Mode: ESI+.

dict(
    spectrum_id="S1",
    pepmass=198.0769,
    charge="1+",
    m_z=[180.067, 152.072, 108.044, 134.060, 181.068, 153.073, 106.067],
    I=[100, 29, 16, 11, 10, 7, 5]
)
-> C9H12NO4+; most likely C9H11NO4 as [M+H]+. No structure assigned. Eluted at 160 s.
Chance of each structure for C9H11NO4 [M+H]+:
2-[2-formyl-5-(hydroxymethyl)pyrrol-1-yl]propanoic acid, CC(C(=O)O)n1c(C=O)ccc1CO (in silico): 7%
alapyridaine, CC(C(=O)[O-])[n+]1cc(O)ccc1CO: 4%
other: 89%
Assigned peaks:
180.067: C9H10NO3+ (H2O lost)
152.072: C8H10NO2+ (CH2O2 lost)
134.060: C8H8NO+ (CH2O2 + H2O lost)
108.044: C6H6NO+ (C3H6O3 lost)
106.067: C7H8N+ (C2H4O4 lost)

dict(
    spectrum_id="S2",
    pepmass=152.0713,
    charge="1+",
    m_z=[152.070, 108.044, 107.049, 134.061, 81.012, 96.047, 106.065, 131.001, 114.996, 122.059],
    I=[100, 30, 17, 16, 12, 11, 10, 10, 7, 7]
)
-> Ion formula C8H10NO2+; adduct and structure open. Eluted at 162 s.
Assigned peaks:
152.070: precursor
134.061: C8H8NO+ (H2O lost)
122.059: C7H8NO+ (CH2O lost)
108.044: C6H6NO+ (C2H4O lost)
107.049: C7H7O+ (CH3NO lost)
106.065: C7H8N+ (CH2O2 lost)

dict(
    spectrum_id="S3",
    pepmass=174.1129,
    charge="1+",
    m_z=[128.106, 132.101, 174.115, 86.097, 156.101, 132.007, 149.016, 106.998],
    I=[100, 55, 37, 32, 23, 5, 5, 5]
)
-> Neutral formula C8H15NO3 ([M+H]+); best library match N-acetyl-l-leucine, SMILES CC(C)CC(NC(C)=O)C(=O)O. Stereochemistry is not determined. Eluted at 215 s.
Assigned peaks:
174.115: precursor
156.101: C8H14NO2+ (H2O lost)
132.101: C6H14NO2+ (C2H2O lost)
128.106: C7H14NO+ (CH2O2 lost)
86.097: C5H12N+ (C3H4O3 lost)

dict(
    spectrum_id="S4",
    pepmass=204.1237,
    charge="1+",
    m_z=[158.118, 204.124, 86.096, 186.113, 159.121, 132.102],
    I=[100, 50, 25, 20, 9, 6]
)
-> Ion formula C9H18NO4+; adduct and structure open. Class: Carboxylic acids and derivatives. Eluted at 229 s.
Assigned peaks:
204.124: precursor
186.113: C9H16NO3+ (H2O lost)
158.118: C8H16NO2+ (CH2O2 lost)
132.102: C6H14NO2+ (C3H4O2 lost)
86.096: C5H12N+

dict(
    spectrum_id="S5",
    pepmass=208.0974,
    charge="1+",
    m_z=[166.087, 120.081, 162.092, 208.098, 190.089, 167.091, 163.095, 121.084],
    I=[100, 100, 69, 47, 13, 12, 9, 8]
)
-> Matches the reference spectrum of N-acetylphenylalanine. Formula C11H13NO3, ion [M+H]+, structure CC(=O)NC(Cc1ccccc1)C(=O)O. Eluted at 231 s.
Assigned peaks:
208.098: precursor
166.087: C9H12NO2+ (C2H2O lost)
162.092: C10H12NO+ (CH2O2 lost)
120.081: C8H10N+ phenylalanine immonium

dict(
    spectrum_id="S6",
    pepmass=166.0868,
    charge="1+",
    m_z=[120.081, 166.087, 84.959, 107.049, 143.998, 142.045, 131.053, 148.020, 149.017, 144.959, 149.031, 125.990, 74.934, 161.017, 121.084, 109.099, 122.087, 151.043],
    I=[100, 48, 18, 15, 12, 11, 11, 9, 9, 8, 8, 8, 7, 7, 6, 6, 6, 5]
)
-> Ion formula C9H12NO2+; adduct and structure open. May be an in-source fragment. Eluted at 231 s.
Assigned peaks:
166.087: precursor
120.081: C8H10N+ (CH2O2 lost)
107.049: C7H7O+ (C2H5NO lost)

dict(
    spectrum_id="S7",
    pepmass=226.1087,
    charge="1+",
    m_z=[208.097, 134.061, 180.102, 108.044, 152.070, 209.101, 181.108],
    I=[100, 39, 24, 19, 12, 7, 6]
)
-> C11H16NO4+; most likely C11H15NO4 as [M+H]+. No structure assigned. Eluted at 245 s.
Chance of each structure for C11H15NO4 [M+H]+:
CCOC(=O)C(C)n1c(C=O)ccc1CO (in silico): 15%
other: 85%
Assigned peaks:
208.097: C11H14NO3+ (H2O lost)
180.102: C10H14NO2+ (CH2O2 lost)
152.070: C8H10NO2+ (C3H6O2 lost)
134.061: C8H8NO+ (C3H8O3 lost)
108.044: C6H6NO+

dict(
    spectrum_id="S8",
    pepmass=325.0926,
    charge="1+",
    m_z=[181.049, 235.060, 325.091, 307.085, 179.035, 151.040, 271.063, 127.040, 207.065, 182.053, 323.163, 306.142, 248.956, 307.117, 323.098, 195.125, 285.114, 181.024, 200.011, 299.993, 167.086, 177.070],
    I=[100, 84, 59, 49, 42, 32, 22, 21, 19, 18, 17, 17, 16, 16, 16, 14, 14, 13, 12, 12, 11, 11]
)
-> Ion formula C15H17O8+; adduct and structure open. Eluted at 251 s.
Assigned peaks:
325.091: precursor
235.060: C12H11O5+ (C3H6O3 lost)
207.065: C11H11O4+
181.049: C9H9O4+
179.035: C9H7O4+
177.070: C14H9+
167.086: C13H11+
151.040: C8H7O3+
127.040: C6H7O3+

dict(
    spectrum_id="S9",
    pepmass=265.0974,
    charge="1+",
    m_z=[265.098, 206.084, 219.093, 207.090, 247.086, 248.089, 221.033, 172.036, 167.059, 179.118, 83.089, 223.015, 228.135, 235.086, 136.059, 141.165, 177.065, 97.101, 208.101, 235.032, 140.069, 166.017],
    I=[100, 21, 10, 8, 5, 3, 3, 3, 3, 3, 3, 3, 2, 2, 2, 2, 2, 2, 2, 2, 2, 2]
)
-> C16H13N2O2+; most likely C16H12N2O2 as [M+H]+. No structure assigned. Eluted at 259 s.
Chance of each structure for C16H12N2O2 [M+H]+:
Perlolyrine, OCc1ccc(-c2nccc3c2[nH]c2ccccc23)o1: 49%
OCc1ccc(-c2nccc3[nH]c4ccccc4c23)o1: 12%
[2-(9H-pyrido[3,4-b]indol-1-yl)furan-3-yl]methanol, OCc1ccoc1-c1nccc2c1[nH]c1ccccc12: 7%
other: 32%
Assigned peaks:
265.098: precursor
247.086: C16H11N2O+ (H2O lost)
235.086: C15H11N2O+ (CH2O lost)
219.093: C15H11N2+ (CH2O2 lost)
207.090: C14H11N2+ (C2H2O2 lost)
206.084: C14H10N2+•
177.065: C9H9N2O2+ (C7H4 lost)

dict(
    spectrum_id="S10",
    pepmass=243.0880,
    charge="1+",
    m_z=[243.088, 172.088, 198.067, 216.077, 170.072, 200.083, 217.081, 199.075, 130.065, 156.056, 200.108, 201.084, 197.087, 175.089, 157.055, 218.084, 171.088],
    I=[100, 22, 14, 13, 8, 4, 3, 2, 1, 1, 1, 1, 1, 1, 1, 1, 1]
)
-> Tentative: lumichrome (C12H10N4O2, [M+H]+), Cc1cc2nc3[nH]c(=O)[nH]c(=O)c3nc2cc1C, or a close isomer. Eluted at 262 s.
Assigned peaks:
243.088: precursor
216.077: C11H10N3O2+ (HCN lost)
200.083: C11H10N3O+ (HNCO lost)
198.067: C11H8N3O+ (CH3NO lost)
172.088: C10H10N3+ (C2HNO2 lost)
170.072: C10H8N3+ (C2H3NO2 lost)
130.065: C9H8N+

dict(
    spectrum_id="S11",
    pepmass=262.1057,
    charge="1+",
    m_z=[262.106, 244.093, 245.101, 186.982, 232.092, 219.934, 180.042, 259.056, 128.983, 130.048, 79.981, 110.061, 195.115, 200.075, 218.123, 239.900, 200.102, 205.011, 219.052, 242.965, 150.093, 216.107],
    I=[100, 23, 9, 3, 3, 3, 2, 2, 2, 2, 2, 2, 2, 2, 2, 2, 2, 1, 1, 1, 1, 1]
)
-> Ion formula C12H17NNaO4+; adduct and structure open. Another ion of the same compound would help confirm this. Eluted at 287 s.
Assigned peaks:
262.106: precursor
245.101: C12H16NNaO3+•
244.093: C12H15NNaO3+ (H2O lost)
150.093: C9H12NO+
130.048: C3H9NNaO3+
110.061: C6H8NO+

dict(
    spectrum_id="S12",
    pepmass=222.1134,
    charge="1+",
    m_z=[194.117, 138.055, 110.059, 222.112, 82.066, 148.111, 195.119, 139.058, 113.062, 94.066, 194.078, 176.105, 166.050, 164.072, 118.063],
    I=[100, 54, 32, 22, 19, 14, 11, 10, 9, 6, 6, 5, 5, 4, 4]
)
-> Ion formula C12H16NO3+; adduct and structure open. Eluted at 288 s.
Assigned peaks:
222.112: precursor
194.117: C11H16NO2+ (CO lost)
166.050: C8H8NO3+ (C4H8 lost)
164.072: C9H10NO2+ (C3H6O lost)
138.055: C7H8NO2+ (C5H8O lost)
110.059: C6H8NO+
94.066: C6H8N+
82.066: C5H8N+

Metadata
Species: Mus musculus
Mass spectrometer: maXis
Material: liver
Treatment: saline, Streptococcus
Project: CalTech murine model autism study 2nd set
